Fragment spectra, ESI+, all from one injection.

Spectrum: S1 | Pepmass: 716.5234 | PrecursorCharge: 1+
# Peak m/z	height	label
107.0791	0.144
111.0827	0.165
180.9994	0.149
195.0014	0.148
247.2421	0.171	C18H31+
279.1530	0.160
280.2661	0.235	C18H34NO+
302.8297	0.155
313.2026	0.151	C17H29O5+
313.2672	0.148
339.2889	0.165	C21H39O3+
575.5092	1.000
576.5063	0.429
577.5215	0.209	C37H69O4+
END
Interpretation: [M+H]+ of PE 34:2, C39H74NO8P (rule-based lipid annotation). Sum composition; the individual chains are not resolved. Observed at 8.4 min.

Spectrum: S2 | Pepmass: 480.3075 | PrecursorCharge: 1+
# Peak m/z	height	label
95.0814	0.066
109.0991	0.050
121.1003	0.053	C9H13+
143.1093	0.055
153.1273	0.084	C10H17O+
155.0081	0.065
163.1460	0.052
216.0656	0.092
265.2560	0.062
308.2921	0.333
309.2955	0.112
339.2863	1.000
340.2967	0.286
341.2856	0.078
END
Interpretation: Lipid: LPE 18:1 (C23H46NO7P, [M+H]+). Observed at 6.1 min.

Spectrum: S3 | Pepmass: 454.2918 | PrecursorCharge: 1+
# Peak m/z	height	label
96.0928	0.060
122.0712	0.053
152.1530	0.042
155.0086	0.058
173.0226	0.064
177.1507	0.049
216.0640	0.104
282.2710	0.192
298.0919	0.078
313.1564	0.067
313.2729	1.000	C19H37O3+
314.2790	0.146
334.0095	0.058
341.1883	0.047	C18H30O4P+
END
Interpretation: Fragments are those of a lysophosphatidylethanolamine. Mass fits LPE 16:0, C21H44NO7P, as [M+H]+. Observed at 6.0 min.

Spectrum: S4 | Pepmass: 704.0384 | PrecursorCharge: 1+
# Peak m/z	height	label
135.0830	0.160
295.0787	0.117
469.0058	0.143
495.7938	0.122
557.6954	0.113
560.9185	0.105	C10H7F2N2O21S+
583.2657	0.113
586.0160	0.129
587.0607	0.105	C15H21F2N2O20+
599.0326	0.125
623.0292	0.102
643.7911	0.119
643.9507	0.202
643.9958	1.000	C15H16F2N3O21S+ (loss of C3H5F)
END
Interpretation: Ion C18H21F3N3O21S+; neutral C18H20F3N3O21S, RDBE 9; structure open. Observed at 5.0 min.

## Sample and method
Mass spectrometer: maXis
Run type: blank
Method: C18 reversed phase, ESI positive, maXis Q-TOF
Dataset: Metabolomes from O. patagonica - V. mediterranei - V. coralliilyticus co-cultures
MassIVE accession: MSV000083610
